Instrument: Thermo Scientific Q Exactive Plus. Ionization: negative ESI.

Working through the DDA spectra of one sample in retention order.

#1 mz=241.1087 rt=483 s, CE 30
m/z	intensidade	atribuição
59.0140	1.00	C2H3O2-
197.1185	0.53	C11H17O3-
181.0874	0.23	C10H13O3-
241.1086	0.22	precursor
213.9178	0.09
68.9772	0.08
179.1086	0.07	C11H15O2-
137.0975	0.06	C9H13O-
103.9203	0.06
149.9132	0.05
99.0446	0.03
143.0942	0.03
111.0917	0.02
ID: Composition C12H17O5-; not identified further.

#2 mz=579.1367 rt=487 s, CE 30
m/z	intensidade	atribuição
85.0296	1.00	C4H5O2-
195.0664	0.82	C10H11O4-
167.0350	0.77	C8H7O4-
127.0400	0.57	C6H7O3-
111.0088	0.57	C5H3O3-
129.0194	0.34	C5H5O4-
235.0620	0.31	C12H11O5-
123.0452	0.22	C7H7O2-
99.0455	0.18	C5H7O2-
171.0300	0.17	C7H7O5-
83.0140	0.13	C4H3O2-
263.0933	0.12	C14H15O5-
383.0641	0.11	C16H15O11-
279.0519	0.11	C13H11O7-
57.0347	0.10	C3H5O-
136.0536	0.10
81.0347	0.09	C5H5O-
215.0206	0.09	C8H7O7-
207.0670	0.07	C11H11O4-
59.0140	0.07	C2H3O2-
339.0747	0.06
367.1033	0.06	C17H19O9-
108.0217	0.05
579.1387	0.05	precursor
152.0123	0.05
196.0701	0.04
363.3633	0.04
475.1198	0.04
147.0307	0.04
192.0423	0.04
91.0202	0.04
123.0089	0.03
97.0855	0.03
69.8791	0.03
ID: Ion C26H27O15-, likely [M-H]- of C26H28O15; structure open.

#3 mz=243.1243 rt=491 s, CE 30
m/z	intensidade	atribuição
243.1239	1.00	precursor
225.1135	0.85	C12H17O4-
73.0295	0.34	C3H5O2-
207.1032	0.30	C12H15O3-
199.1342	0.23	C11H19O3-
99.0088	0.21	C4H3O3-
181.1236	0.21	C11H17O2-
125.0971	0.09	C8H13O-
68.9607	0.06
61.9883	0.06
68.9644	0.05
163.1127	0.04	C11H15O-
226.1181	0.04
189.0833	0.04
195.2056	0.03
203.7831	0.03
ID: Ion C12H19O5-, likely [M-H]- of C12H20O5; structure open.

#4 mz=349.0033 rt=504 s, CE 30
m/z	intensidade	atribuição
269.0459	1.00	C15H9O5-
349.0030	0.53	precursor
270.0493	0.05
ID: Ion C15H9O8S-, likely [M-H]- of C15H10O8S; structure open.

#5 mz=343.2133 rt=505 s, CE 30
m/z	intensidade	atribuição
343.2130	1.00	precursor
171.1030	0.05	C9H15O3-
201.1137	0.04	C10H17O4-
209.1181	0.03	C12H17O3-
325.2042	0.03
185.1184	0.02	C10H17O3-
123.0814	0.02	C8H11O-
115.0762	0.02	C6H11O2-
129.1295	0.02	C8H17O-
197.1184	0.02	C11H17O3-
183.1026	0.02	C10H15O3-
135.0810	0.02	C9H11O-
97.0659	0.02	C6H9O-
267.1607	0.01	C15H23O4-
193.9257	0.01
95.0505	0.01	C6H7O-
171.0314	0.01
56.9947	0.01
ID: Composition C18H31O6-; not identified further.

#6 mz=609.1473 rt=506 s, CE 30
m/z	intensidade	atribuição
85.0294	1.00	C4H5O2-
195.0660	0.99	C10H11O4-
197.0461	0.92	C9H9O5-
111.0089	0.81	C5H3O3-
129.0198	0.54	C5H5O4-
127.0403	0.43	C6H7O3-
263.0929	0.35	C14H15O5-
153.0558	0.27	C8H9O3-
265.0726	0.24	C13H13O6-
121.0294	0.16	C7H5O2-
309.0645	0.14
182.0224	0.13	C8H6O5-•
83.0140	0.12	C4H3O2-
99.0453	0.12	C5H7O2-
229.2157	0.11
171.0309	0.11	C7H7O5-
338.2499	0.11
152.9438	0.10
ID: Ion C27H29O16-, likely [M-H]- of C27H30O16; structure open.

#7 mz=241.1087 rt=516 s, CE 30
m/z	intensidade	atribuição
59.0140	1.00	C2H3O2-
197.1184	0.45	C11H17O3-
213.9171	0.36
181.0867	0.31	C10H13O3-
103.9204	0.27
149.9135	0.24
241.1092	0.21	precursor
223.1596	0.07
213.9974	0.06
76.0592	0.05
ID: Composition C12H17O5-; not identified further.

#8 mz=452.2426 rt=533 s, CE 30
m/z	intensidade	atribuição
452.2422	1.00	precursor
78.9591	0.81	O3P-
140.0119	0.58	C2H7NO4P-
391.1884	0.10	C18H32O7P-
68.0414	0.09
96.9696	0.05	H2O4P-
68.0374	0.03
301.2693	0.02
79.9573	0.02
431.4391	0.02
94.9493	0.02
ID: Ion C20H39NO8P-, likely [M-H]- of C20H40NO8P; structure open.

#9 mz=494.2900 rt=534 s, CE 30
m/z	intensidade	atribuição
494.2895	1.00	precursor
78.9591	0.92	O3P-
168.0432	0.35	C4H11NO4P-
405.2057	0.12	C19H34O7P-
435.2149	0.07	C20H36O8P-
122.9853	0.06	C2H4O4P-
182.0592	0.05	C5H13NO4P-
54.9234	0.05
96.9696	0.03
110.9853	0.03
61.9883	0.03
ID: Ion C23H45NO8P-, likely [M-H]- of C23H46NO8P; structure open.

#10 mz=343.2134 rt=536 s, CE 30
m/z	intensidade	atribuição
343.2131	1.00	precursor
171.1025	0.16	C9H15O3-
229.1450	0.05	C12H21O4-
325.2030	0.03	C18H29O5-
211.1349	0.02	C12H19O3-
289.1824	0.02	C18H25O3-
123.0821	0.02	C8H11O-
71.0501	0.02	C4H7O-
185.1199	0.02
297.0434	0.02
85.8851	0.02
201.1130	0.02	C10H17O4-
67.0730	0.01
52.0817	0.01
ID: Composition C18H31O6-; not identified further.

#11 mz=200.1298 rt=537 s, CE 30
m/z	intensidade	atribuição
130.0873	1.00	C6H12NO2-
200.1288	0.44	precursor
156.1114	0.13
143.9477	0.09
156.1387	0.07	C9H18NO-
81.0578	0.06
ID: Ion C10H18NO3-, likely [M-H]- of C10H19NO3; structure open. Class: Carboxylic acids and derivatives.
Chance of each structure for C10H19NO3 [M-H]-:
- C4:0 N-Acyl Leucine, CCCC(=O)NC(CC(C)C)C(=O)O: 26%
- N-butyryl-isoleucine, CCCC(=O)NC(C(=O)O)C(C)CC: 5%
- something else: 69%

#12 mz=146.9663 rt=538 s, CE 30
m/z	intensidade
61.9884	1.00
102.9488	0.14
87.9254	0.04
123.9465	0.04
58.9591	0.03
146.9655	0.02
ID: Unassigned.

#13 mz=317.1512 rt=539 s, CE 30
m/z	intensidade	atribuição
317.1517	1.00	precursor
120.0820	0.22	C8H10N-
148.0772	0.15	C9H10NO-
193.0746	0.13	C10H11NO3-•
164.0722	0.08	C9H10NO2-
124.0771	0.06	C7H10NO-
69.0934	0.06
225.0656	0.06
150.0929	0.04	C9H12NO-
271.1480	0.03
194.0823	0.03	C10H12NO3-
69.0968	0.02
57.0805	0.02
147.1895	0.02
99.0081	0.02	C4H3O3-
205.0862	0.02	C12H13O3-
ID: Tentative composition C17H21N2O4-.

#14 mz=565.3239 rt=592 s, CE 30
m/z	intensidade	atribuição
565.3238	1.00	precursor
329.2340	0.26	C18H33O5-
171.1029	0.21	C9H15O3-
157.1238	0.11	C9H17O2-
311.2241	0.09	C18H31O4-
293.2133	0.08	C18H29O3-
71.0138	0.04	C3H3O2-
83.0137	0.03	C4H3O2-
139.1132	0.03	C9H15O-
229.1461	0.03
211.1337	0.03	C12H19O3-
330.2400	0.03
99.0815	0.03	C6H11O-
330.0013	0.03
59.0140	0.03	C2H3O2-
235.9617	0.03
135.9581	0.02
ID: Composition C27H49O12-; not identified further.

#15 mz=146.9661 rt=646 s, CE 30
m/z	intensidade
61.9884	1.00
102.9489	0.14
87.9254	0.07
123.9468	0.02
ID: Unknown.

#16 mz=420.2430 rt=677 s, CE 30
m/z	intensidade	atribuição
420.2425	1.00	precursor
290.1435	0.07	C13H24NO4S-
79.9575	0.06
106.9809	0.03	C2H3O3S-
124.0076	0.02	C2H6NO3S-
61.9883	0.01
80.9650	0.01	HO3S-
105.0621	0.01
ID: Composition C20H38NO6S-; not identified further.

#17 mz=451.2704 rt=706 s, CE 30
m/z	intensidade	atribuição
405.2643	1.00	C24H37O5-
406.2677	0.10
ID: Composition C25H39O7-; not identified further.

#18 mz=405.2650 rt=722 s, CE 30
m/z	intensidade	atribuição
405.2643	1.00	precursor
387.2542	0.04	C24H35O4-
361.2753	0.03	C23H37O3-
68.0738	0.02
71.0137	0.01	C3H3O2-
315.2342	0.01	C21H31O2-
195.1390	0.01	C12H19O2-
369.2445	0.01	C24H33O3-
69.0344	0.01	C4H5O-
333.2423	0.01	C21H33O3-
191.1080	0.01	C12H15O2-
203.1803	0.01	C15H23-
102.9486	0.01
345.2429	0.01	C22H33O3-
380.2367	0.01
343.2660	0.01	C23H35O2-
ID: Composition C24H37O5-; not identified further.
